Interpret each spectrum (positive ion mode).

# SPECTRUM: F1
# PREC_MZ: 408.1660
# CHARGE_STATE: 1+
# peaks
(70.066 9)
(81.071 4) (C6H9+)
(86.097 5)
(91.055 11) (C7H7+)
(95.086 11) (C7H11+)
(105.071 4) (C8H9+)
(107.050 21) (C7H7O+)
(119.049 13) (C8H7O+)
(127.076 9) (C7H11O2+)
(131.049 4)
(137.060 42) (C8H9O2+)
(147.044 16) (C9H7O2+)
(150.068 5)
(159.092 5)
(161.060 14) (C10H9O2+)
(162.068 22) (C10H10O2+•)
(173.059 8)
(183.065 9) (C9H11O4+)
(201.055 100) (C12H9O3+)
(202.058 12)
(211.134 10) (C12H19O3+)
(219.065 32) (C12H11O4+)
(231.066 4) (C13H11O4+)
(265.087 12) (C17H13O3+)
(293.081 8)
(307.098 10) (C19H15O4+)
(309.206 4)
(325.109 42) (C19H17O5+ (loss of CH9NO3))
(326.111 12)
(337.108 4) (C20H17O5+ (loss of H9NO3))
(343.119 17) (C19H19O6+ (loss of CH7NO2))
(355.119 31) (C20H19O6+ (loss of 2 H2O + NH3))
(356.122 11)
(365.123 25)
(373.130 5) (C20H21O7+ (loss of H2O + NH3))
(408.161 4)
Assignment: Ion C20H26NO8+, likely [M+NH4]+ of C20H22O8; structure open. Confidence 0.99. Retention 623 s.

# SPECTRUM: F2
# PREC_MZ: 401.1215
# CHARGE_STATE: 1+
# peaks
(73.029 6) (C3H5O2+)
(74.033 1)
(89.060 2)
(135.117 2)
(150.078 2)
(191.032 4) (C8H8NaO4+)
(201.053 2)
(206.056 64) (C9H11NaO4+•)
(207.060 8)
(328.204 1)
(356.201 1)
(401.122 100) (C19H22NaO8+ (precursor))
Assignment: Ion C19H22NaO8+, likely [M+Na]+ of C19H22O8; structure open. Confidence 0.96. Retention 609 s.
Ranked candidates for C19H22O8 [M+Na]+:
COc1cc(CO)cc(OC)c1OC(CO)C(O)c1ccc2c(c1)OCO2 (in silico), p=6%
COc1cc(C(=O)C(CO)Oc2c(OC)cc(CO)cc2OC)ccc1O (in silico), p=5%
other, p=89%

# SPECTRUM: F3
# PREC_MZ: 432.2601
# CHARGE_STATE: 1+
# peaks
(60.045 21) (C2H6NO+)
(67.055 6) (C5H7+)
(69.034 5) (C4H5O+)
(70.066 17) (C4H8N+)
(85.029 6) (C4H5O2+)
(86.097 12) (C5H12N+)
(88.040 10) (C3H6NO2+)
(89.061 9) (C4H9O2+)
(91.055 15) (C7H7+)
(93.070 7) (C7H9+)
(95.050 5) (C6H7O+)
(95.086 6) (C7H11+)
(105.070 7) (C8H9+)
(106.051 41) (C3H8NO3+)
(107.050 100) (C7H7O+)
(107.086 6) (C8H11+)
(108.053 6)
(109.066 12) (C7H9O+)
(123.045 39) (C7H7O2+)
(127.087 9)
(130.066 31) (C9H8N+)
(145.063 8)
(146.061 21) (C9H8NO+)
(155.082 10)
(188.071 71) (C11H10NO2+)
(250.087 13)
(263.142 6)
(291.197 10) (C18H27O3+)
(294.113 35)
(310.108 22)
(311.140 41)
(378.230 13) (C21H32NO5+ (loss of 3 H2O))
(396.238 13)
(414.250 9) (C21H36NO7+ (loss of H2O))
(415.252 8)
(416.151 39)
Assignment: Ion C21H38NO8+, likely [M+H]+ of C21H37NO8; structure open. Confidence 0.96. Retention 639 s.

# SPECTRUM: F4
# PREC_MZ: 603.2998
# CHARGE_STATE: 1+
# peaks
(201.038 2) (C6H10NaO6+)
(203.053 11) (C6H12NaO6+)
(204.057 1)
(423.237 18) (C21H36NaO7+)
(424.240 5)
(425.252 32) (C21H38NaO7+)
(426.256 9)
(441.248 1)
(603.301 100) (C27H48NaO13+ (precursor))
Assignment: Ion C27H48NaO13+, likely [M+Na]+ of C27H48O13; structure open. Confidence 0.96. Retention 634 s.
Ranked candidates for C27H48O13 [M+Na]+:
C=CC(C)(CCC=C(C)CCC(OC1OC(CO)C(O)C(O)C1O)C(C)(C)O)OC1OC(CO)C(O)C(O)C1O (in silico), p=13%
C=CC(C)(CCC=C(C)CCC(O)C(C)(C)OC1OC(CO)C(O)C(O)C1O)OC1OC(CO)C(O)C(O)C1O (in silico), p=5%
other, p=82%

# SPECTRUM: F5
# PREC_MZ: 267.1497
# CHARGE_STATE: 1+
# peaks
(73.028 3)
(89.060 4)
(105.071 3)
(107.050 34) (C7H7O+)
(108.053 3)
(129.071 4) (C10H9+)
(130.065 3)
(133.065 11) (C9H9O+)
(136.062 3)
(144.081 18) (C10H10N+)
(147.091 2)
(156.081 14) (C11H10N+)
(235.100 4)
(250.124 100) (C17H16NO+ (loss of NH3))
(250.154 5)
(251.127 25)
Assignment: Composition C17H19N2O+; not identified further. Class: Indoles and derivatives. Confidence 1.00. Retention 619 s.

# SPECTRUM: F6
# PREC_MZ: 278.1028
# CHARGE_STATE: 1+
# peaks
(57.071 3)
(84.045 4) (C4H6NO+)
(102.056 3)
(103.055 18) (C8H7+)
(130.050 9) (C5H8NO3+)
(131.050 100) (C9H7O+)
(132.053 12)
(149.024 30) (C8H5O3+)
(221.082 2)
(278.102 5) (C14H16NO5+ (precursor))
Assignment: Composition C14H16NO5+; not identified further. Confidence 0.99. Retention 641 s.

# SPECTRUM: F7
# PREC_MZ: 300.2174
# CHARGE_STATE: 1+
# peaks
(67.055 17) (C5H7+)
(69.071 11) (C5H9+)
(79.055 20) (C6H7+)
(81.071 38) (C6H9+)
(83.050 9) (C5H7O+)
(89.060 35)
(91.055 15) (C7H7+)
(93.071 25) (C7H9+)
(95.086 27) (C7H11+)
(96.081 20)
(97.065 11) (C6H9O+)
(99.081 14) (C6H11O+)
(107.050 13) (C7H7O+)
(107.086 16) (C8H11+)
(108.081 15)
(119.086 10) (C9H11+)
(121.065 21) (C8H9O+)
(121.102 32) (C9H13+)
(124.076 100)
(125.097 17) (C8H13O+)
(133.086 12)
(135.117 16) (C10H15+)
(136.076 16)
(145.102 17) (C11H13+)
(148.076 51)
(150.091 10)
(152.071 13) (C8H10NO2+)
(163.112 20) (C11H15O+)
(213.139 11)
(231.150 18)
(245.139 16)
(247.170 11) (C16H23O2+ (loss of 2 H2O + NH3))
(255.151 12)
(265.180 16)
(273.162 30)
(283.177 16)
Assignment: Composition C16H30NO4+; not identified further. Confidence 0.99. Retention 636 s.

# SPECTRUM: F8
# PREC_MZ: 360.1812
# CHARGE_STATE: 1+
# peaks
(70.066 14)
(87.045 8) (C4H7O2+)
(91.055 6) (C7H7+)
(95.086 5) (C7H11+)
(104.071 32)
(105.071 13) (C8H9+)
(107.050 26) (C7H7O+)
(109.065 5) (C7H9O+)
(111.045 5) (C6H7O2+)
(112.076 15)
(119.049 6) (C8H7O+)
(119.086 5) (C9H11+)
(121.029 5) (C7H5O2+)
(121.065 18) (C8H9O+)
(123.044 4) (C7H7O2+)
(131.086 5) (C10H11+)
(133.065 13) (C9H9O+)
(137.060 48) (C8H9O2+)
(147.080 5) (C10H11O+)
(149.060 14) (C9H9O2+)
(161.061 6) (C10H9O2+)
(163.076 18) (C10H11O2+)
(165.055 18) (C9H9O3+)
(167.071 20) (C9H11O3+)
(177.056 4) (C10H9O3+)
(180.078 5)
(181.050 22) (C9H9O4+)
(181.086 7) (C10H13O3+)
(193.085 7)
(195.081 5) (C14H11O+)
(207.102 4) (C12H15O3+)
(257.118 100) (C16H17O3+)
(258.121 22)
(319.117 6)
(331.117 6)
(360.178 28)
Assignment: Composition C20H26NO5+; not identified further. Confidence 0.96. Retention 626 s.

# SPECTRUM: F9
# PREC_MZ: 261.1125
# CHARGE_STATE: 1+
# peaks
(69.034 3) (C4H5O+)
(79.055 2) (C6H7+)
(81.071 4) (C6H9+)
(85.065 2)
(91.055 7) (C7H7+)
(107.050 8) (C7H7O+)
(108.045 2)
(119.050 3) (C8H7O+)
(121.065 3) (C8H9O+)
(123.045 2) (C7H7O2+)
(137.060 100) (C8H9O2+)
(138.064 10)
(138.092 2)
(149.024 5)
(151.076 17) (C9H11O2+)
(215.082 2)
(261.109 51)
Assignment: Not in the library, but it fragments like Dihydroresveratrol (Oc1ccc(CCc2cc(O)cc(O)c2)cc1) offset by +30.0106 = +CH2O. That gives C15H16O4 ([M+H]+). The link is tentative. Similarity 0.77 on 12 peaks. Retention 613 s.

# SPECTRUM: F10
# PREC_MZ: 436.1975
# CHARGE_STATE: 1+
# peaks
(70.066 10)
(72.082 33)
(86.061 12)
(86.097 10)
(93.070 11) (C7H9+)
(95.086 14) (C7H11+)
(97.029 18) (C5H5O2+)
(98.061 32)
(105.070 10) (C8H9+)
(107.050 50) (C7H7O+)
(123.044 12) (C7H7O2+)
(127.039 14) (C6H7O3+)
(133.065 12) (C9H9O+)
(135.117 18) (C10H15+)
(137.060 35) (C8H9O2+)
(138.092 16)
(149.024 41) (C8H5O3+)
(162.077 38) (C6H12NO4+)
(167.034 10) (C8H7O4+)
(171.150 14)
(180.088 18) (C6H14NO5+)
(181.050 12) (C9H9O4+)
(182.082 10) (C9H12NO3+)
(194.082 56) (C10H12NO3+)
(195.085 12)
(199.144 12)
(201.055 33) (C12H9O3+)
(219.066 15) (C12H11O4+)
(257.118 100) (C16H17O3+)
(258.121 16)
(325.107 17)
(330.239 13)
(343.117 11)
(355.118 16)
(418.152 12)
(436.201 33) (C22H30NO8+ (precursor))
Assignment: Composition C22H30NO8+; not identified further. Confidence 0.96. Retention 621 s.

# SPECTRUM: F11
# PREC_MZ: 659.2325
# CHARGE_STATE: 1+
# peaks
(70.066 2)
(75.068 1)
(86.097 6)
(107.050 4) (C7H7O+)
(120.081 3)
(137.060 3) (C8H9O2+)
(167.070 2)
(191.119 1)
(205.048 60) (C9H10NaO4+)
(206.053 9)
(218.056 6)
(219.063 7) (C10H12NaO4+)
(232.071 8) (C11H13NaO4+•)
(249.074 6) (C11H14NaO5+)
(445.148 7) (C21H26NaO9+)
(446.151 3)
(459.163 11)
(460.168 2)
(526.086 1)
(659.233 100) (C31H40NaO14+ (precursor))
Assignment: Ion C31H40NaO14+, likely [M+Na]+ of C31H40O14; structure open. Class: Dibenzylbutane lignans. Confidence 0.95. Retention 639 s.
Ranked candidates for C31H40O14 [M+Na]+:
COc1cc(C(O)C(CO)Oc2ccc(C(O)C(CO)Oc3c(OC)cc(C(O)C(O)CO)cc3OC)cc2OC)ccc1O, p=9%
COc1cc(C(O)C(CO)Oc2c(OC)cc(C(O)C(CO)Oc3c(OC)cc(CO)cc3OC)cc2OC)cc(OC)c1O (in silico), p=3%
other, p=88%

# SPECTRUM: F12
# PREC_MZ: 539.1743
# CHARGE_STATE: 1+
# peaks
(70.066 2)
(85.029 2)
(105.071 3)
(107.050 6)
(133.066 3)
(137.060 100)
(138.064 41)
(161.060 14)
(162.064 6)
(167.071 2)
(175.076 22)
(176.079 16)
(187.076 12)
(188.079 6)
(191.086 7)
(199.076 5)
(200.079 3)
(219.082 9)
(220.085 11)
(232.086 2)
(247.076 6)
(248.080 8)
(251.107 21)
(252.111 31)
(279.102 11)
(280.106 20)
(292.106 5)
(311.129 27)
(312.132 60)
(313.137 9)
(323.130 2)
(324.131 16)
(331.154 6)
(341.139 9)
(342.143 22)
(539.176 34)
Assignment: Unknown. Retention 620 s.

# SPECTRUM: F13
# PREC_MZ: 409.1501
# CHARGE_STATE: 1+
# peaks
(67.055 3)
(81.034 4) (C5H5O+)
(95.050 16) (C6H7O+)
(97.066 15) (C6H9O+)
(109.065 2)
(111.045 2)
(123.045 15) (C7H7O2+)
(125.060 8) (C7H9O2+)
(127.076 100) (C7H11O2+)
(128.079 7)
(133.029 3)
(133.065 2)
(137.060 6) (C8H9O2+)
(140.047 7)
(151.039 4)
(153.055 4) (C8H9O3+)
(155.071 30) (C8H11O3+)
(156.074 3)
(165.055 9) (C9H9O3+)
(166.062 2)
(167.071 5) (C9H11O3+)
(179.071 3)
(180.079 6)
(181.050 38) (C9H9O4+)
(182.054 4)
(183.066 79) (C9H11O4+)
(184.069 9)
(193.050 3)
(207.066 3)
(208.074 14) (C11H12O4+•)
(209.078 3)
(225.076 22) (C11H13O5+)
(226.083 9)
(409.148 4) (C20H25O9+ (precursor))
Assignment: Ion C20H25O9+, likely [M+H]+ of C20H24O9; structure open. Confidence 0.98. Retention 610 s.
Ranked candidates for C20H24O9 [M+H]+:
COc1cc(C(=O)C(CO)Oc2c(OC)cc(CO)cc2OC)cc(OC)c1O (in silico), p=11%
other, p=89%

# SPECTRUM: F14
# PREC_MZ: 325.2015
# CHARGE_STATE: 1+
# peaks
(55.055 15) (C4H7+)
(67.055 24) (C5H7+)
(69.071 19) (C5H9+)
(73.029 32) (C3H5O2+)
(79.055 15) (C6H7+)
(81.071 24) (C6H9+)
(85.029 23) (C4H5O2+)
(87.045 13) (C4H7O2+)
(91.055 23) (C7H7+)
(93.071 35) (C7H9+)
(95.086 100) (C7H11+)
(97.102 26) (C7H13+)
(107.050 61) (C7H7O+)
(107.086 15) (C8H11+)
(121.066 25) (C8H9O+)
(121.102 28) (C9H13+)
(124.076 37)
(125.097 20) (C8H13O+)
(137.060 22) (C8H9O2+)
(139.112 14) (C9H15O+)
(144.081 15)
(189.112 14) (C9H17O4+)
(202.087 37)
(232.076 24)
(236.072 34)
(248.108 23)
(250.087 81)
(261.186 17) (C17H25O2+ (loss of CH2O2 + H2O))
(271.170 17)
(289.181 37) (C18H25O3+ (loss of 2 H2O))
(292.074 13)
(293.081 15)
(307.192 38) (C18H27O4+ (loss of H2O))
(308.095 13)
(308.129 25)
(325.202 27) (C18H29O5+ (precursor))
Assignment: Composition C18H29O5+; not identified further. Confidence 0.97. Retention 620 s.

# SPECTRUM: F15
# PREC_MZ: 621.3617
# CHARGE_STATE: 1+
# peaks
(72.082 44) (C4H10N+)
(84.081 6) (C5H10N+)
(86.097 65) (C5H12N+)
(91.055 5) (C7H7+)
(107.050 3)
(119.050 6) (C8H7O+)
(123.045 2)
(131.050 15) (C9H7O+)
(132.053 6)
(136.076 100) (C8H10NO+)
(137.060 7) (C8H9O2+)
(137.079 8)
(141.103 6) (C7H13N2O+)
(161.060 5) (C10H9O2+)
(163.076 7) (C10H11O2+)
(164.070 11) (C7H8N4O+•)
(166.087 5) (C9H12NO2+)
(185.165 27) (C10H21N2O+)
(187.108 3)
(189.053 14) (C7H5N6O+)
(212.093 6) (C10H14NO4+)
(213.160 18) (C11H21N2O2+)
(229.119 3)
(233.093 10) (C12H13N2O3+)
(246.145 13)
(278.114 11) (C13H16N3O4+)
(376.224 10)
(392.184 5) (C19H26N3O6+)
(409.209 21)
(410.212 5)
(459.201 18)
(460.201 3)
(490.264 7)
(491.256 6)
(604.334 6)
(621.361 28) (C30H49N6O8+ (precursor))
Assignment: Ion C30H49N6O8+, likely [M+H]+ of C30H48N6O8; structure open. Confidence 1.00. Retention 630 s.

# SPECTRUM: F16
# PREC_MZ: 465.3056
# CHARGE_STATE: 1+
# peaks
(86.097 3) (C5H12N+)
(107.050 3) (C7H7O+)
(110.072 1)
(116.071 1)
(137.060 2)
(151.099 3) (C7H11N4+)
(154.084 9) (C6H13NNaO2+)
(164.069 3) (C7H11NNaO2+)
(183.138 2) (C11H19O2+)
(253.153 26)
(253.178 1)
(254.158 4)
(320.231 6)
(366.238 45) (C17H33N3NaO4+ (loss of C5H9NO))
(367.241 12)
(388.174 1)
(465.306 100) (C22H42N4NaO5+ (precursor))
Assignment: Ion C22H42N4NaO5+, likely [M+Na]+ of C22H42N4O5; structure open. Confidence 0.99. Retention 635 s.

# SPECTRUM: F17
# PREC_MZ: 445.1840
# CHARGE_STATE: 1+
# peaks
(61.029 1) (C2H5O2+)
(69.034 4) (C4H5O+)
(73.029 3) (C3H5O2+)
(81.034 3) (C5H5O+)
(85.029 8) (C4H5O2+)
(91.055 2) (C7H7+)
(97.029 2) (C5H5O2+)
(99.045 1) (C5H7O2+)
(109.029 5) (C6H5O2+)
(127.040 9) (C6H7O3+)
(145.050 1) (C6H9O4+)
(145.065 2) (C10H9O+)
(169.051 1) (C8H9O4+)
(179.071 2) (C10H11O3+)
(187.061 3) (C8H11O5+)
(189.054 2)
(205.071 12) (C8H13O6+)
(207.066 1) (C11H11O4+)
(225.076 1) (C11H13O5+)
(445.185 100) (C22H30NaO8+ (precursor))
Assignment: Ion C22H30NaO8+, likely [M+Na]+ of C22H30O8; structure open. Class: Dibenzylbutane lignans. Another ion of the same compound would help confirm this. Confidence 0.93. Retention 644 s.

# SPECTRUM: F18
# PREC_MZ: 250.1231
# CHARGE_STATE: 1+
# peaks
(59.050 4) (C3H7O+)
(79.055 2)
(81.034 2)
(81.071 2) (C6H9+)
(93.071 2)
(98.985 16)
(105.071 8) (C8H9+)
(106.066 2)
(107.050 56) (C7H7O+)
(108.053 3)
(121.065 17) (C8H9O+)
(122.069 2)
(129.070 9) (C10H9+)
(130.066 7) (C9H8N+)
(131.050 5) (C9H7O+)
(133.065 18) (C9H9O+)
(134.069 2)
(143.073 2)
(144.081 16) (C10H10N+)
(145.084 2)
(156.081 26) (C11H10N+ (loss of C6H6O))
(157.086 4)
(173.072 3)
(187.088 3)
(203.082 2)
(205.050 2)
(208.134 7)
(215.083 4)
(217.089 3)
(232.111 2)
(233.092 3)
(233.154 2)
(234.092 5) (C16H12NO+ (loss of CH4))
(235.099 8)
(236.103 2)
(250.123 100) (C17H16NO+ (precursor))
Assignment: Composition C17H16NO+; not identified further. Confidence 0.99. Retention 618 s.

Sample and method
Organism: Cyrtopodium glutiniferum
Instrument: Q Exactive Plus
Preparation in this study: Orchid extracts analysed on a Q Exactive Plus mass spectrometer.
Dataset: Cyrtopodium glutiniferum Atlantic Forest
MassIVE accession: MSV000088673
